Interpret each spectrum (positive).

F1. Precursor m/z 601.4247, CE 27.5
above 25% of base peak: [105.070 [C8H9+]	119.086 [C9H11+]	121.101 [C9H13+]	93.070 [C7H9+]	145.101 [C11H13+]	107.086 [C8H11+]	133.101 [C10H13+]	167.107 [C10H15O2+]	157.101 [C12H13+]	91.055 [C7H7+]	81.071 [C6H9+]	131.086 [C10H11+]	159.117 [C12H15+]	95.086 [C7H11+]]
Assignment: Ion formula C40H57O4+; adduct and structure open. Likely class: Prenol lipids.

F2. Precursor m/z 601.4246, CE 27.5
above 25% of base peak: [221.154 [C14H21O2+]	165.091 [C10H13O2+]	119.086 [C9H11+]	93.070 [C7H9+]	105.070 [C8H9+]	601.423 [C40H57O4+ (precursor)]	145.101 [C11H13+]	81.071 [C6H9+]	91.055 [C7H7+]	107.086 [C8H11+]	131.086 [C10H11+]	133.101 [C10H13+]	121.101 [C9H13+]	147.080 [C10H11O+]]
Assignment: Ion formula C40H57O4+; adduct and structure open. Likely class: Prenol lipids.

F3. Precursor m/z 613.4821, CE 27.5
above 25% of base peak: [613.483 [C39H65O5+ (precursor)]	81.071 [C6H9+]	67.055 [C5H7+]	95.086 [C7H11+]	93.070 [C7H9+]	79.055 [C6H7+]	105.070 [C8H9+]	107.086 [C8H11+]	119.086 [C9H11+]	91.055 [C7H7+]]
5-25%: [109.102 [C8H13+]	55.055 [C4H7+]	69.071 [C5H9+]	121.101 [C9H13+]]
Assignment: Likely formula C39H64O5 ([M+H]+, ion C39H65O5+). Likely class: Glycerolipids.

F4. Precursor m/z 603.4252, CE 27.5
above 25% of base peak: [81.071 [C6H9+]	291.195 [C18H27O3+]	179.143 [C12H19O+]	79.055 [C6H7+]	277.216 [C18H29O2+]	67.055 [C5H7+]	93.070 [C7H9+]	91.055 [C7H7+]	107.086 [C8H11+]	95.086 [C7H11+]	121.101 [C9H13+]	273.185 [C18H25O2+]	55.055 [C4H7+]	119.086 [C9H11+]]
Assignment: Ion formula C36H59O7+; adduct and structure open.

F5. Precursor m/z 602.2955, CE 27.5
above 25% of base peak: [602.296 [C32H44NO10+ (precursor)]	200.201 [C12H26NO+]	193.050 [C10H9O4+]	149.023 [C8H5O3+]	429.118 [C22H21O9+ (loss of C10H23NO)]]
5-25%: [88.076 [C4H10NO+]	70.066 [C4H8N+]	385.091 [C20H17O8+]	102.092 [C5H12NO+]	237.076 [C12H13O5+]	341.065 [C18H13O7+]	359.076 [C18H15O8+]	57.071 [C4H9+]]
below 5%: [297.040 [C16H9O6+]]
Assignment: The ion is best explained as C32H44NO10+.

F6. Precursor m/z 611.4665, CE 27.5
above 25% of base peak: [611.467 [C39H63O5+ (precursor)]	67.055 [C5H7+]	81.071 [C6H9+]	93.070 [C7H9+]	95.086 [C7H11+]	105.070 [C8H9+]	79.055 [C6H7+]	91.055 [C7H7+]	119.086 [C9H11+]	131.086 [C10H11+]]
5-25%: [107.086 [C8H11+]	55.055 [C4H7+]	69.071 [C5H9+]	335.258 [C21H35O3+]]
Assignment: Ion formula C39H63O5+; adduct and structure open.

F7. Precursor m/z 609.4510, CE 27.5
above 25% of base peak: [609.451 [C39H61O5+ (precursor)]	81.071 [C6H9+]]
5-25%: [67.055 [C5H7+]	95.086 [C7H11+]	93.070 [C7H9+]	79.055 [C6H7+]	591.441 [C39H59O4+ (loss of H2O)]	169.101 [C13H13+]	157.101 [C12H13+]	183.117 [C14H15+]	517.403	91.055 [C7H7+]	55.055 [C4H7+]	145.101 [C11H13+]]
Assignment: Ion formula C39H61O5+; adduct and structure open.

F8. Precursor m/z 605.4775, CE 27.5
above 25% of base peak: [275.201 [C18H27O2+]	81.071 [C6H9+]	67.055 [C5H7+]	95.086 [C7H11+]	313.273 [C19H37O3+]	57.071 [C4H9+]	79.055 [C6H7+]	605.480 [C37H65O6+ (precursor)]	587.467 [C37H63O5+ (loss of H2O)]	91.055 [C7H7+]	349.236	107.086 [C8H11+]	119.086 [C9H11+]	69.071 [C5H9+]]
Assignment: Ion formula C37H65O6+; adduct and structure open.

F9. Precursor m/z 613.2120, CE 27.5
above 25% of base peak: [109.029 [C6H5O2+]	165.055 [C9H9O3+]	177.055 [C10H9O3+]	209.081 [C11H13O4+]	151.039 [C8H7O3+]]
5-25%: [95.050 [C6H7O+]	287.055 [C15H11O6+]	107.050 [C7H7O+]	139.039 [C7H7O3+]	289.060	225.076 [C11H13O5+]	288.058	149.060 [C9H9O2+]	123.044 [C7H7O2+]]
Assignment: Ion formula C28H37O15+; adduct and structure open.

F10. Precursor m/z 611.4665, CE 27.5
above 25% of base peak: [611.467 [C39H63O5+ (precursor)]	67.055 [C5H7+]	81.071 [C6H9+]	95.086 [C7H11+]	93.070 [C7H9+]	105.070 [C8H9+]	79.055 [C6H7+]	119.086 [C9H11+]]
5-25%: [91.055 [C7H7+]	131.086 [C10H11+]	145.101 [C11H13+]	107.086 [C8H11+]	133.101 [C10H13+]	335.258 [C21H35O3+]]
Assignment: Ion formula C39H63O5+; adduct and structure open.

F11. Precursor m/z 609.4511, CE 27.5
above 25% of base peak: [609.451 [C39H61O5+ (precursor)]	81.071 [C6H9+]	67.055 [C5H7+]	95.086 [C7H11+]]
5-25%: [79.055 [C6H7+]	93.070 [C7H9+]	91.055 [C7H7+]	145.101 [C11H13+]	55.055 [C4H7+]	105.070 [C8H9+]	183.117 [C14H15+]	131.086 [C10H11+]	169.101 [C13H13+]	171.117 [C13H15+]]
Assignment: Ion formula C39H61O5+; adduct and structure open.

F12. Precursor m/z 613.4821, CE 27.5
above 25% of base peak: [613.483 [C39H65O5+ (precursor)]	81.071 [C6H9+]	67.055 [C5H7+]	95.086 [C7H11+]	93.070 [C7H9+]	79.055 [C6H7+]]
5-25%: [107.086 [C8H11+]	105.070 [C8H9+]	119.086 [C9H11+]	91.055 [C7H7+]	133.101 [C10H13+]	109.102 [C8H13+]	121.101 [C9H13+]	145.101 [C11H13+]]
Assignment: Likely formula C39H64O5 ([M+H]+, ion C39H65O5+). Likely class: Glycerolipids.

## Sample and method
Organism listed for the study: Lonicera japonica
Mass spectrometer: Q Exactive
Data set: Reference metabolome of Lonicera japonica, several tissues, redundant spectra removed
